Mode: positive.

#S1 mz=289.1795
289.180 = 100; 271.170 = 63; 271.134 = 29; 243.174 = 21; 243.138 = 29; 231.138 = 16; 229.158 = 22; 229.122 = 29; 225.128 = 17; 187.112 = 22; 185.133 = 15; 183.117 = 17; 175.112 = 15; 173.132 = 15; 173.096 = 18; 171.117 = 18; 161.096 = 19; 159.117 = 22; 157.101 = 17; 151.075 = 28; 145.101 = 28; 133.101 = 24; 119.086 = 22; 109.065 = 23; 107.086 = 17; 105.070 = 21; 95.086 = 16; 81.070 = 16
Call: Ion formula C18H25O3+; adduct and structure open. Estimated probability 0.98. Retention 8.3 min.
Assigned peaks: 81.070 = C6H9+; 95.086 = C7H11+; 105.070 = C8H9+; 107.086 = C8H11+; 109.065 = C7H9O+; 119.086 = C9H11+; 151.075 = C9H11O2+; 157.101 = C12H13+; 159.117 = C12H15+; 161.096 = C11H13O+; 171.117 = C13H15+; 173.096 = C12H13O+; 173.132 = C13H17+; 175.112 = C12H15O+; 183.117 = C14H15+; 185.133 = C14H17+; 187.112 = C13H15O+; 225.128 = C16H17O+; 229.122 = C15H17O2+; 231.138 = C15H19O2+; 243.138 = C16H19O2+; 243.174 = C17H23O+; 271.170 = C18H23O2+; 289.180 = C18H25O3+ precursor

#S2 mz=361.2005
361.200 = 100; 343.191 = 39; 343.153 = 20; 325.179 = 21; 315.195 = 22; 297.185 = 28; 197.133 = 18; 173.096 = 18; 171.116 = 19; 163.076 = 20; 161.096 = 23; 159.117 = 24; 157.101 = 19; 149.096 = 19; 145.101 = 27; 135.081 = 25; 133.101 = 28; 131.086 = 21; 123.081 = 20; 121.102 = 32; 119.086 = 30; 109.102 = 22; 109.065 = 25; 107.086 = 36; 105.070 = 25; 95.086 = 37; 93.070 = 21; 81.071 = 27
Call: Ion formula C21H29O5+; adduct and structure open. Estimated probability 1.00. Retention 8.3 min.
Assigned peaks: 81.071 = C6H9+; 93.070 = C7H9+; 95.086 = C7H11+; 105.070 = C8H9+; 107.086 = C8H11+; 109.065 = C7H9O+; 109.102 = C8H13+; 119.086 = C9H11+; 123.081 = C8H11O+; 131.086 = C10H11+; 135.081 = C9H11O+; 149.096 = C10H13O+; 157.101 = C12H13+; 159.117 = C12H15+; 161.096 = C11H13O+; 163.076 = C10H11O2+; 171.116 = C13H15+; 173.096 = C12H13O+; 197.133 = C15H17+; 297.185 = C20H25O2+; 315.195 = C20H27O3+; 343.191 = C21H27O4+; 361.200 = C21H29O5+ precursor

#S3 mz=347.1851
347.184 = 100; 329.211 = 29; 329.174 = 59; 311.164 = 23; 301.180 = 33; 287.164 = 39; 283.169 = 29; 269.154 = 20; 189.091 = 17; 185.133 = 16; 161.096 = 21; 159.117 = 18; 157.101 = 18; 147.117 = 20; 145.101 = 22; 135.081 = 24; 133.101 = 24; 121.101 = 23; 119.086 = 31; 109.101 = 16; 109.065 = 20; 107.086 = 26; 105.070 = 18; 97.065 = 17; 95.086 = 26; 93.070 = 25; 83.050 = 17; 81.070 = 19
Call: Ion formula C20H27O5+; adduct and structure open. Estimated probability 1.00. Retention 8.3 min.
Assigned peaks: 81.070 = C6H9+; 83.050 = C5H7O+; 93.070 = C7H9+; 95.086 = C7H11+; 97.065 = C6H9O+; 105.070 = C8H9+; 107.086 = C8H11+; 109.065 = C7H9O+; 109.101 = C8H13+; 119.086 = C9H11+; 135.081 = C9H11O+; 147.117 = C11H15+; 157.101 = C12H13+; 159.117 = C12H15+; 161.096 = C11H13O+; 185.133 = C14H17+; 189.091 = C12H13O2+; 269.154 = C18H21O2+; 283.169 = C19H23O2+; 287.164 = C18H23O3+; 301.180 = C19H25O3+; 311.164 = C20H23O3+; 329.174 = C20H25O4+; 347.184 = C20H27O5+ precursor

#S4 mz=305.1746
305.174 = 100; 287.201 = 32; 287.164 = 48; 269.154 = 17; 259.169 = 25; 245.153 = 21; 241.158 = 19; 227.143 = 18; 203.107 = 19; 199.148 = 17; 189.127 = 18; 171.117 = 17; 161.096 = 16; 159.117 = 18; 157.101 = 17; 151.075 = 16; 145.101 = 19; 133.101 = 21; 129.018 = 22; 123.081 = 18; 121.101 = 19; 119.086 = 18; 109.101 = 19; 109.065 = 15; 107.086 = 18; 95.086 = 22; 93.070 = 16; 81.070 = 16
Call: Ion formula C18H25O4+; adduct and structure open. Estimated probability 1.00. Retention 8.3 min.
Assigned peaks: 81.070 = C6H9+; 93.070 = C7H9+; 95.086 = C7H11+; 107.086 = C8H11+; 109.065 = C7H9O+; 109.101 = C8H13+; 119.086 = C9H11+; 123.081 = C8H11O+; 129.018 = C5H5O4+; 151.075 = C9H11O2+; 157.101 = C12H13+; 159.117 = C12H15+; 161.096 = C11H13O+; 171.117 = C13H15+; 189.127 = C13H17O+; 199.148 = C15H19+; 203.107 = C13H15O2+; 227.143 = C16H19O+; 241.158 = C17H21O+; 259.169 = C17H23O2+; 269.154 = C18H21O2+; 287.164 = C18H23O3+; 305.174 = C18H25O4+ precursor

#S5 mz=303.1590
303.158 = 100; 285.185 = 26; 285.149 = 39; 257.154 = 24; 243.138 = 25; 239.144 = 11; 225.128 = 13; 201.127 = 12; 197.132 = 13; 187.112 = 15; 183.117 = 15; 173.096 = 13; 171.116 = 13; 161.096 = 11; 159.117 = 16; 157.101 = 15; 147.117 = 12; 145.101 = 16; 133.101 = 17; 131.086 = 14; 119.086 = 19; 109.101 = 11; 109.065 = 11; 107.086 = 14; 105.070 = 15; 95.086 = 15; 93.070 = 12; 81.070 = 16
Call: Ion formula C18H23O4+; adduct and structure open. Estimated probability 1.00. Retention 8.3 min.
Assigned peaks: 81.070 = C6H9+; 93.070 = C7H9+; 95.086 = C7H11+; 105.070 = C8H9+; 107.086 = C8H11+; 109.065 = C7H9O+; 109.101 = C8H13+; 119.086 = C9H11+; 131.086 = C10H11+; 147.117 = C11H15+; 157.101 = C12H13+; 159.117 = C12H15+; 161.096 = C11H13O+; 171.116 = C13H15+; 173.096 = C12H13O+; 183.117 = C14H15+; 187.112 = C13H15O+; 197.132 = C15H17+; 201.127 = C14H17O+; 225.128 = C16H17O+; 239.144 = C17H19O+; 243.138 = C16H19O2+; 257.154 = C17H21O2+; 285.149 = C18H21O3+; 303.158 = C18H23O4+ precursor

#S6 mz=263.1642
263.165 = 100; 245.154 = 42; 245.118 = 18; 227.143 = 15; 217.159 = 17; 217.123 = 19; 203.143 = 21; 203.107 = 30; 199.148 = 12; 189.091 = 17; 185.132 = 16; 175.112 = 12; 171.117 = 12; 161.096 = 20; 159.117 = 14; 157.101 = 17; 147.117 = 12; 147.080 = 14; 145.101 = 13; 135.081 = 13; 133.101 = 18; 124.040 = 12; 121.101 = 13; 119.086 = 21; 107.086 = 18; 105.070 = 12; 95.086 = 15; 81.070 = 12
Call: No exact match. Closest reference: Damsin, C=C1C(=O)OC2C1CCC(C)C1CCC(=O)C12C ([M+H]+ 249.1485), shifted by +14.0157 (+CH2). Likely C16H22O3, observed as [M+H]+. The formula is firmer than the structure. Retention 8.3 min.
Assigned peaks: 81.070 = C6H9+; 95.086 = C7H11+; 105.070 = C8H9+; 107.086 = C8H11+; 119.086 = C9H11+; 135.081 = C9H11O+; 147.080 = C10H11O+; 147.117 = C11H15+; 157.101 = C12H13+; 159.117 = C12H15+; 161.096 = C11H13O+; 171.117 = C13H15+; 175.112 = C12H15O+; 185.132 = C14H17+; 189.091 = C12H13O2+; 199.148 = C15H19+; 203.107 = C13H15O2+; 203.143 = C14H19O+; 217.159 = C15H21O+; 227.143 = C16H19O+; 245.154 = C16H21O2+; 263.165 = C16H23O3+ precursor

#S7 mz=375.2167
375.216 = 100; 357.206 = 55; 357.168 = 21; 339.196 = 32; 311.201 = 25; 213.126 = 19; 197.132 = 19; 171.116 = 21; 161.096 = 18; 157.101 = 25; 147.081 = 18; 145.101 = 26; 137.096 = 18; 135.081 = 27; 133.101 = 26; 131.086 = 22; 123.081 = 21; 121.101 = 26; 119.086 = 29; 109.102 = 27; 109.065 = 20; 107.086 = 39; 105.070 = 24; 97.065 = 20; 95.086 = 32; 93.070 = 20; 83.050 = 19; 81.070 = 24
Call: Ion formula C22H31O5+; adduct and structure open. Estimated probability 1.00. Retention 8.3 min.
Assigned peaks: 81.070 = C6H9+; 83.050 = C5H7O+; 93.070 = C7H9+; 95.086 = C7H11+; 97.065 = C6H9O+; 105.070 = C8H9+; 107.086 = C8H11+; 109.065 = C7H9O+; 109.102 = C8H13+; 119.086 = C9H11+; 123.081 = C8H11O+; 131.086 = C10H11+; 135.081 = C9H11O+; 137.096 = C9H13O+; 147.081 = C10H11O+; 157.101 = C12H13+; 161.096 = C11H13O+; 171.116 = C13H15+; 197.132 = C15H17+; 311.201 = C21H27O2+; 339.196 = C22H27O3+; 357.206 = C22H29O4+; 375.216 = C22H31O5+ precursor

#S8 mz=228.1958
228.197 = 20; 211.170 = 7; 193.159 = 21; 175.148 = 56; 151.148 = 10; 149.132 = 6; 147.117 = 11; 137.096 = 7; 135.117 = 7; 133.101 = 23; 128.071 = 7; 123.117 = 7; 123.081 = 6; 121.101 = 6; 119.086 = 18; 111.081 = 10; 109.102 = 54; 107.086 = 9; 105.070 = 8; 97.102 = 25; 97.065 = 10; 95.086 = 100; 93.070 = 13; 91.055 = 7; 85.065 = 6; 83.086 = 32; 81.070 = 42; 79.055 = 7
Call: Ion formula C13H26NO2+; adduct and structure open. Estimated probability 1.00. Retention 8.4 min.
Assigned peaks: 79.055 = C6H7+; 81.070 = C6H9+; 83.086 = C6H11+; 85.065 = C5H9O+; 91.055 = C7H7+; 93.070 = C7H9+; 95.086 = C7H11+; 97.065 = C6H9O+; 97.102 = C7H13+; 105.070 = C8H9+; 107.086 = C8H11+; 109.102 = C8H13+; 111.081 = C7H11O+; 119.086 = C9H11+; 123.081 = C8H11O+; 123.117 = C9H15+; 128.071 = C6H10NO2+; 135.117 = C10H15+; 147.117 = C11H15+; 149.132 = C11H17+; 151.148 = C11H19+; 175.148 = C13H19+; 193.159 = C13H21O+; 211.170 = C13H23O2+; 228.197 = C13H26NO2+ precursor

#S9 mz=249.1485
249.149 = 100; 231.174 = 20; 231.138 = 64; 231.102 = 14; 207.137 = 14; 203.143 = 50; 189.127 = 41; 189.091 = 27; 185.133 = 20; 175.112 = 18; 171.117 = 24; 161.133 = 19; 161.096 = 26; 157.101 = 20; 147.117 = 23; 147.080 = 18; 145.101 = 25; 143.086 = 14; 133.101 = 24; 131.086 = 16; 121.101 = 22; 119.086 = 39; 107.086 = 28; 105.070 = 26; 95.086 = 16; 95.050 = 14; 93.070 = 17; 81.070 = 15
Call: Ion C15H21O3+, likely [M+H]+ of C15H20O3; structure open. Likely class: Prenol lipids. Estimated probability 0.81. Retention 8.4 min.
Assigned peaks: 81.070 = C6H9+; 93.070 = C7H9+; 95.050 = C6H7O+; 95.086 = C7H11+; 105.070 = C8H9+; 107.086 = C8H11+; 119.086 = C9H11+; 131.086 = C10H11+; 143.086 = C11H11+; 147.080 = C10H11O+; 147.117 = C11H15+; 157.101 = C12H13+; 161.096 = C11H13O+; 161.133 = C12H17+; 171.117 = C13H15+; 175.112 = C12H15O+; 185.133 = C14H17+; 189.091 = C12H13O2+; 189.127 = C13H17O+; 203.143 = C14H19O+; 231.138 = C15H19O2+; 249.149 = C15H21O3+ precursor

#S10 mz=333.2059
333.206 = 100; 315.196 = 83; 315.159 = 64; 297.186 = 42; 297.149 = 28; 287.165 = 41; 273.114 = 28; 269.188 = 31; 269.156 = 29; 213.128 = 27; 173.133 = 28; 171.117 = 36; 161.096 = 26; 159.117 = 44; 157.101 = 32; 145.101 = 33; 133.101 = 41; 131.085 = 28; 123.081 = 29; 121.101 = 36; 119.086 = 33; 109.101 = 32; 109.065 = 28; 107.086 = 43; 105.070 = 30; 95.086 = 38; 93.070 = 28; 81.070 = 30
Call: Ion formula C20H29O4+; adduct and structure open. Estimated probability 1.00. Retention 8.4 min.
Assigned peaks: 81.070 = C6H9+; 93.070 = C7H9+; 95.086 = C7H11+; 105.070 = C8H9+; 107.086 = C8H11+; 109.065 = C7H9O+; 109.101 = C8H13+; 119.086 = C9H11+; 123.081 = C8H11O+; 131.085 = C10H11+; 157.101 = C12H13+; 159.117 = C12H15+; 161.096 = C11H13O+; 171.117 = C13H15+; 173.133 = C13H17+; 213.128 = C15H17O+; 287.165 = C18H23O3+; 297.186 = C20H25O2+; 315.196 = C20H27O3+; 333.206 = C20H29O4+ precursor

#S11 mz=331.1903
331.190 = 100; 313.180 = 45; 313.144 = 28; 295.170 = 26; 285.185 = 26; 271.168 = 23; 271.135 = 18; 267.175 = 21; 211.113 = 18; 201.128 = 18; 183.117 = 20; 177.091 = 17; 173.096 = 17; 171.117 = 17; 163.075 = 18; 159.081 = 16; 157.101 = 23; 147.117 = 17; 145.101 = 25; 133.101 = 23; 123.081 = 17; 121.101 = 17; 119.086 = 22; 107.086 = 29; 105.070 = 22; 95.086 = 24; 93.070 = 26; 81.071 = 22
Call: Ion formula C20H27O4+; adduct and structure open. Estimated probability 1.00. Retention 8.4 min.
Assigned peaks: 81.071 = C6H9+; 93.070 = C7H9+; 95.086 = C7H11+; 105.070 = C8H9+; 107.086 = C8H11+; 119.086 = C9H11+; 123.081 = C8H11O+; 147.117 = C11H15+; 157.101 = C12H13+; 159.081 = C11H11O+; 163.075 = C10H11O2+; 171.117 = C13H15+; 173.096 = C12H13O+; 177.091 = C11H13O2+; 183.117 = C14H15+; 201.128 = C14H17O+; 211.113 = C15H15O+; 267.175 = C19H23O+; 285.185 = C19H25O2+; 295.170 = C20H23O2+; 313.180 = C20H25O3+; 331.190 = C20H27O4+ precursor

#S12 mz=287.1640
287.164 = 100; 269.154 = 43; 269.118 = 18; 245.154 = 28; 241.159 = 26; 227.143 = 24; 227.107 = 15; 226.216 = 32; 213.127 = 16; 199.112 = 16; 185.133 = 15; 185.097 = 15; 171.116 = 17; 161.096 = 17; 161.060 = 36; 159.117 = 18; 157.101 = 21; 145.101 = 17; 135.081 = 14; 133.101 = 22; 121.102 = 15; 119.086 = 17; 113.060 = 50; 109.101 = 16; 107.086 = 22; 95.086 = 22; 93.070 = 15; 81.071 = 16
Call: Ion formula C18H23O3+; adduct and structure open. Estimated probability 0.99. Retention 8.4 min.
Assigned peaks: 81.071 = C6H9+; 93.070 = C7H9+; 95.086 = C7H11+; 107.086 = C8H11+; 109.101 = C8H13+; 113.060 = C6H9O2+; 119.086 = C9H11+; 135.081 = C9H11O+; 157.101 = C12H13+; 159.117 = C12H15+; 161.060 = C10H9O2+; 161.096 = C11H13O+; 171.116 = C13H15+; 185.097 = C13H13O+; 185.133 = C14H17+; 199.112 = C14H15O+; 213.127 = C15H17O+; 227.107 = C15H15O2+; 227.143 = C16H19O+; 241.159 = C17H21O+; 245.154 = C16H21O2+; 269.154 = C18H21O2+; 287.164 = C18H23O3+ precursor

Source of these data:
Source given for the study: environmental samples
Mass spectrometer: Q Exactive
Preparation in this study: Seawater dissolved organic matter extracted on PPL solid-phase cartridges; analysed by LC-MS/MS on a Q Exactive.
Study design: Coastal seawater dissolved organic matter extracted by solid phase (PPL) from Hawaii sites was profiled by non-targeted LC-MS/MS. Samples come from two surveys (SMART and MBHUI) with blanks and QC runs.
Setting: coastal survey (MBHUI)
Material: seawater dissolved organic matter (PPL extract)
Extract: PPL solid phase extraction
Data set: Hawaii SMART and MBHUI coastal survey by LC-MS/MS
Keywords: DOM, Hawaii, Non-targeted LC-MS/MS
MassIVE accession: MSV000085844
